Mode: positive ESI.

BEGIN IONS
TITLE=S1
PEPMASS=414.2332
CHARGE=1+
89.0592 8 C4H9O2+
103.0384 32 C4H7O3+
103.0748 7 C5H11O2+
117.0541 100 C5H9O3+
118.0575 4
133.0854 7 C6H13O3+
147.0647 6 C6H11O4+
161.0805 18 C7H13O4+
414.2338 13 C17H36NO10+ precursor
END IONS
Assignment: Likely formula C17H32O10 ([M+NH4]+, ion C17H36NO10+). Estimated probability 0.95. RT = 3.8 min.
Structure candidates for C17H32O10 [M+NH4]+, most likely first: COC(=O)CCOCCOCCOCCOCCOCCOCC(=O)OC: 0.19; COC(=O)CCOCCOCCOCCOCCOCCOCCC(=O)O: 0.09; CCOC(=O)COCCOCCOCCOCCOCCOCC(=O)OC (in silico): 0.08; not listed: 0.64

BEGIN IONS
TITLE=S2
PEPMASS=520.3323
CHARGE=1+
87.0436 7 C4H7O2+
89.0592 90 C4H9O2+ from *CCOCCO
107.0697 6
131.0700 4 C6H11O3+
133.0855 100 C6H13O3+ from *CCOCCOCCO
177.1116 21 C8H17O4+ from *CCOCCOCCOCCO
END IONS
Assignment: C22H46O12, seen as [M+NH4]+. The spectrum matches undecaethylene glycol, OCCOCCOCCOCCOCCOCCOCCOCCOCCOCCOCCO (MSI level 2). Stereochemistry is not determined. RT = 3.8 min

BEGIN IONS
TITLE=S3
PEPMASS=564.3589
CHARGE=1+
87.0436 10 C4H7O2+
89.0592 89 C4H9O2+
107.0700 7
131.0696 4 C6H11O3+
133.0855 100 C6H13O3+
177.1118 21 C8H17O4+
END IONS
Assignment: Tentative: dodecaethylene glycol (C24H50O13, [M+NH4]+), C(COCCOCCOCCOCCOCCO)OCCOCCOCCOCCOCCOCCO, or a close isomer. RT = 4.0 min

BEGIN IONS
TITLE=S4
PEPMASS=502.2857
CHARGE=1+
89.0592 17 C4H9O2+
103.0385 48 C4H7O3+
111.0437 7 C6H7O2+
117.0541 100 C5H9O3+
133.0854 14 C6H13O3+
136.0753 6
147.0641 7 C6H11O4+
159.0640 6 C7H11O4+
161.0804 13 C7H13O4+
164.0698 10 C9H10NO2+
177.0902 6 C11H13O2+
177.1105 5
182.0800 5 C9H12NO3+
191.1066 7 C12H15O2+
196.0959 25 C10H14NO3+
216.1200 6
246.1123 9 C14H16NO3+
428.1692 7
438.1585 8
449.1349 5
456.1646 11
458.1764 7
466.1930 5
470.1488 11
470.1862 14
484.1558 10
484.2099 18
485.1852 7
END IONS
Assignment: Ion formula C21H44NO12+; adduct and structure open. Estimated probability 0.96. RT = 4.2 min

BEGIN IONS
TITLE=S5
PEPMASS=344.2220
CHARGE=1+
177.1508 1
202.1588 2 C14H20N+
300.2314 23 C20H30NO+ (loss of CO2)
344.2205 100 C21H30NO3+ precursor
END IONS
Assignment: Likely formula C21H29NO3 ([M+H]+, ion C21H30NO3+). Estimated probability 0.70. RT = 4.5 min.
Structure candidates for C21H29NO3 [M+H]+, most likely first: CCc1cc(CCC2(C3CCCC3)CC(=O)CC(=O)O2)cc(CC)n1: 0.30; not listed: 0.70

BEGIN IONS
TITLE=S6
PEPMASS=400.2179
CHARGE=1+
117.0541 100 C5H9O3+
161.0803 14 C7H13O4+
END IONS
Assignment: Likely formula C16H30O10 ([M+NH4]+, ion C16H34NO10+). Estimated probability 0.98. RT = 4.5 min.
Structure candidates for C16H30O10 [M+NH4]+, most likely first: COC(=O)COCCOCCOCCOCCOCCOCC(=O)OC: 0.47; O=C(O)CCOCCOCCOCCOCCOCCOCCC(=O)O: 0.04; not listed: 0.49

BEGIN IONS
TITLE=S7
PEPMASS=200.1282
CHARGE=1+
83.0851 6 C6H11+
126.0909 85 C7H12NO+ (loss of C3H6O2)
200.1277 100 C10H18NO3+ precursor
END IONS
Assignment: Ion formula C10H18NO3+; adduct and structure open. Estimated probability 1.00. RT = 4.8 min

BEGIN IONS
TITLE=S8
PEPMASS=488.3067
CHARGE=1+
87.0435 9 C4H7O2+
89.0592 61 C4H9O2+
101.0593 100 C5H9O2+
113.0594 10 C6H9O2+
131.0703 4 C6H11O3+
133.0856 58 C6H13O3+
177.1122 11 C8H17O4+
439.2530 4 C20H39O10+ (loss of CH7NO)
END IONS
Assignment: Likely formula C21H42O11 ([M+NH4]+, ion C21H46NO11+). Estimated probability 0.97. RT = 4.8 min

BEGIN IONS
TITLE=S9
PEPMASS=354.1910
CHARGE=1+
88.0389 24 C3H6NO2+
95.0851 10 C7H11+
102.0544 5 C4H8NO2+
140.0702 9 C7H10NO2+
155.1062 11 C9H15O2+
161.0955 4 C11H13O+
166.0858 8 C9H12NO2+
175.1113 9 C12H15O+
179.1062 4 C11H15O2+
202.1222 12 C13H16NO+
203.1063 14 C13H15O2+
205.1218 7 C13H17O2+
207.1374 7 C13H19O2+
226.1069 5 C11H16NO4+
230.1170 9
234.1482 14 C14H20NO2+
262.1431 23 C15H20NO3+ (loss of C3H8O3)
263.1468 4
294.1692 100 C16H24NO4+ (loss of C2H4O2)
295.1726 19
322.1641 9 C17H24NO5+ (loss of CH4O)
354.1902 71 C18H28NO6+ precursor
END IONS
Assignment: Likely formula C18H27NO6 ([M+H]+, ion C18H28NO6+). Estimated probability 0.95. RT = 4.9 min.
Structure candidates for C18H27NO6 [M+H]+, most likely first: COC(=O)CC1C(C(C)=CC=CC(C)C(=O)OC)CNC1C(=O)OC (in silico): 0.14; not listed: 0.86

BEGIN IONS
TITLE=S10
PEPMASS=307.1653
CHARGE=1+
97.0645 5 C6H9O+
122.0598 7 C7H8NO+
138.0912 19 C8H12NO+
140.1068 9 C8H14NO+
150.0549 35 C8H8NO2+
152.0704 6 C8H10NO2+
164.0705 12 C9H10NO2+
230.1173 12 C14H16NO2+ (loss of C2H7NO2)
244.1329 20 C15H18NO2+ (loss of CH5NO2)
262.1436 8 C15H20NO3+ (loss of CH3NO)
272.1280 78 C16H18NO3+ (loss of H2O + NH3)
275.1064 4
289.1546 100 C16H21N2O3+ (loss of H2O)
290.1377 18 C16H20NO4+ (loss of NH3)
307.1618 20 C16H23N2O4+ precursor
END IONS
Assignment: Ion formula C16H23N2O4+; adduct and structure open. Estimated probability 0.98. RT = 5.0 min

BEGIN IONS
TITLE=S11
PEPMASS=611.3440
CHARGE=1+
52.0275 5
301.1534 12 C17H21N2O3+
329.1480 5 C18H21N2O4+
343.1637 17 C19H23N2O4+
344.1719 38 C19H24N2O4+•
468.2480 100 C26H34N3O5+
469.2528 13
593.3321 33 C33H45N4O6+ (loss of H2O)
611.3522 19
END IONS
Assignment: Likely formula C33H46N4O7 ([M+H]+, ion C33H47N4O7+). Estimated probability 0.93. RT = 5.2 min

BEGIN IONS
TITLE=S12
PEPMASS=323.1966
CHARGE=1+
83.0851 6 C6H11+
126.0910 68 C7H12NO+
166.0859 33 C9H12NO2+
198.1121 9 C10H16NO3+
291.1697 100 C16H23N2O3+ (loss of CH4O)
292.1737 10
323.1964 10 C17H27N2O4+ precursor
END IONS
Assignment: Likely formula C17H26N2O4 ([M+H]+, ion C17H27N2O4+). Estimated probability 0.74. RT = 5.2 min

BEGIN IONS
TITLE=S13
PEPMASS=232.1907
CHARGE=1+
70.0648 4 C4H8N+
88.0753 100 C4H10NO+
106.0858 22 C4H12NO2+
171.1376 98 C10H19O2+ (loss of C2H7NO)
232.1898 56 C12H26NO3+ precursor
END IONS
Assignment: Level 3: related to the [M+H]+ ion of Lauryl diethanolamide, CCCCCCCCCCCC(=O)N(CCO)CCO, with -C4H8 (-56.0626 Da). 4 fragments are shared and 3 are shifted. That gives C12H25NO3 ([M+H]+). Reads as C4H8 fewer (shorter chain). Treat the relationship as a lead only. RT = 5.3 min

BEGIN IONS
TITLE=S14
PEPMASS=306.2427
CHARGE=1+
81.0695 2 C6H9+
95.0851 4 C7H11+
102.0546 4 C4H8NO2+
107.0851 2 C8H11+
109.1008 5 C8H13+
121.1006 2 C9H13+
123.1167 3 C9H15+
135.1164 2 C10H15+
137.0594 6 C8H9O2+
149.1323 2 C11H17+
163.1477 8 C12H19+
170.1169 3 C9H16NO2+
181.1579 2 C12H21O+
232.0965 2
246.0770 2
246.1109 3
246.2209 4 C17H28N+ (loss of C2H4O2)
260.1277 2
260.1667 1
262.2521 2 C18H32N+ (loss of CO2)
264.2313 4 C17H30NO+ (loss of C2H2O)
274.1073 5
274.1423 2
288.1246 3
288.1604 3
288.1968 2
288.2324 1
306.2403 100 C19H32NO2+ precursor
END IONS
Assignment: Ion formula C19H32NO2+; adduct and structure open. Estimated probability 0.93. RT = 5.6 min

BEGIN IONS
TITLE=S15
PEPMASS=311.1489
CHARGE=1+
169.1002 7 C13H13+
177.0901 7 C11H13O2+
187.1115 11 C13H15O+
191.1058 13 C12H15O2+
205.1216 24 C13H17O2+
215.1068 14 C14H15O2+ (loss of C2H8O4)
219.0997 8
223.1112 10
224.1378 16
229.1226 8
233.1167 79 C14H17O3+ (loss of C2H6O3)
237.1268 11
247.1292 9
251.1057 17
251.1269 19 C14H19O4+ (loss of C2H4O2)
251.1432 11
261.1111 18 C15H17O4+ (loss of CH6O2)
265.1212 13
265.1421 100 C15H21O4+ (loss of CH2O2)
269.0908 10
269.1166 7
269.1533 8
279.1251 12
283.1006 9
283.1329 15
283.1679 14
293.1135 8
293.1522 9
END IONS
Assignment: Likely formula C16H22O6 ([M+H]+, ion C16H23O6+). Estimated probability 0.91. RT = 5.7 min

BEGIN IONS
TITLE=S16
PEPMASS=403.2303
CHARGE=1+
331.2086 28 C15H32NaO6+ (loss of C3H4O2)
332.2116 4
403.2305 100 C18H36NaO8+ precursor
END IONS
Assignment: Likely formula C18H36O8 ([M+Na]+, ion C18H36NaO8+). Estimated probability 0.98. RT = 5.8 min.
Structure candidates for C18H36O8 [M+Na]+, most likely first: CCC(C)COCCOCCOCCOCCOCCOCCC(=O)O: 0.29; CC(O)COC(C)COC(C)COC(C)COC(C)COCCC(=O)O: 0.17; CCCCCOCCOCCOCCOCCOCCOCCC(=O)O: 0.11; not listed: 0.43

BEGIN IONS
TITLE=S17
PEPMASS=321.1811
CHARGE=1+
97.0644 5 C6H9O+
122.0597 6 C7H8NO+
138.0911 15 C8H12NO+
140.1067 9 C8H14NO+
150.0547 40 C8H8NO2+
152.0703 5 C8H10NO2+
164.0703 11 C9H10NO2+
230.1174 5 C14H16NO2+ (loss of C3H9NO2)
244.1329 12 C15H18NO2+ (loss of C2H7NO2)
272.1277 58 C16H18NO3+ (loss of CH7NO)
289.1542 100 C16H21N2O3+ (loss of CH4O)
303.1599 6
304.1538 12 C17H22NO4+ (loss of NH3)
END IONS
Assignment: Ion formula C17H25N2O4+; adduct and structure open. Estimated probability 0.99. RT = 5.9 min

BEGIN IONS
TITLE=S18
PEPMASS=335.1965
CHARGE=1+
108.0803 9 C7H10N+
126.0909 12 C7H12NO+
150.0909 22 C9H12NO+
178.0859 29 C10H12NO2+
182.1170 100 C10H16NO2+
183.1204 6
210.1119 12 C11H16NO3+
261.1596 4 C15H21N2O2+ (loss of C3H6O2)
275.1748 21 C16H23N2O2+ (loss of C2H4O2)
303.1695 12 C17H23N2O3+ (loss of CH4O)
307.2008 4 C17H27N2O3+ (loss of CO)
END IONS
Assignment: Likely formula C18H26N2O4 ([M+H]+, ion C18H27N2O4+). Estimated probability 0.85. RT = 6.3 min

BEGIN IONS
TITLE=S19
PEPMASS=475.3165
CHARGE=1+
52.9244 3
95.0851 2 C7H11+
110.0961 2 C7H12N+
123.0804 1 C8H11O+
124.1117 1 C8H14N+
140.1065 1 C8H14NO+
154.0856 1 C8H12NO2+
155.1066 1 C9H15O2+
180.1014 2 C10H14NO2+
197.1280 1 C10H17N2O2+
229.1570 4 C16H21O+
230.1610 1
247.1687 3 C16H23O2+
248.1718 1
276.1950 6 C17H26NO2+
277.1986 2
295.2009 2 C16H27N2O3+
309.2165 5 C17H29N2O3+
310.2211 1
323.2321 3 C18H31N2O3+
324.2348 1
439.2943 1 C27H39N2O3+ (loss of 2 H2O)
440.3005 1
447.3218 1 C26H43N2O4+ (loss of CO)
448.3252 1
457.3051 10 C27H41N2O4+ (loss of H2O)
458.3084 8
475.3154 100 C27H43N2O5+ precursor
END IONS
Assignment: Ion formula C27H43N2O5+; adduct and structure open. Estimated probability 0.95. RT = 6.3 min

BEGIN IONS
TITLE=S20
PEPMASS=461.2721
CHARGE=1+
389.2134 1 C17H34NaO8+ (loss of C4H8O)
389.2499 28 C18H38NaO7+ (loss of C3H4O2)
390.2533 5
461.2709 100 C21H42NaO9+ precursor
END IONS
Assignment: Likely formula C21H42O9 ([M+Na]+, ion C21H42NaO9+). Estimated probability 0.98. RT = 6.5 min.
Structure candidates for C21H42O9 [M+Na]+, most likely first: CCCCCCOCCOCCOCCOCCOCCOCCOCCC(=O)O: 0.47; CC(O)COC(C)COC(C)COC(C)COC(C)COC(C)COCCC(=O)O: 0.06; CC(O)COC(C)COC(C)COC(C)COC(C)COC(C)COC(C)C(=O)O (in silico): 0.03; not listed: 0.44

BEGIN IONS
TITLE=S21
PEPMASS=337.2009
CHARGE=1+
97.0280 11 C5H5O2+
129.0543 5 C6H9O3+
151.0751 18 C9H11O2+
189.1271 6 C13H17O+
191.1424 5 C13H19O+
207.1376 8 C13H19O2+
235.1325 82 C14H19O3+
305.1745 13 C18H25O4+ (loss of CH4O)
319.1889 6 C19H27O4+ (loss of H2O)
337.1989 100 C19H29O5+ precursor
END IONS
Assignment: Ion formula C19H29O5+; adduct and structure open. Estimated probability 1.00. RT = 6.5 min

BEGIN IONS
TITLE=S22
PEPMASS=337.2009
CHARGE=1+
97.0280 13 C5H5O2+
129.0542 6 C6H9O3+
151.0751 17 C9H11O2+
189.1271 6 C13H17O+
191.1429 4 C13H19O+
207.1376 8 C13H19O2+
235.1325 79 C14H19O3+
287.1624 3 C18H23O3+ (loss of CH6O2)
305.1745 12 C18H25O4+ (loss of CH4O)
319.1882 5 C19H27O4+ (loss of H2O)
337.1985 100 C19H29O5+ precursor
END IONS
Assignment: Ion formula C19H29O5+; adduct and structure open. Estimated probability 1.00. RT = 6.6 min

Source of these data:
Source given for the study: environmental samples
Mass spectrometer: LTQ Orbitrap Elite
Material: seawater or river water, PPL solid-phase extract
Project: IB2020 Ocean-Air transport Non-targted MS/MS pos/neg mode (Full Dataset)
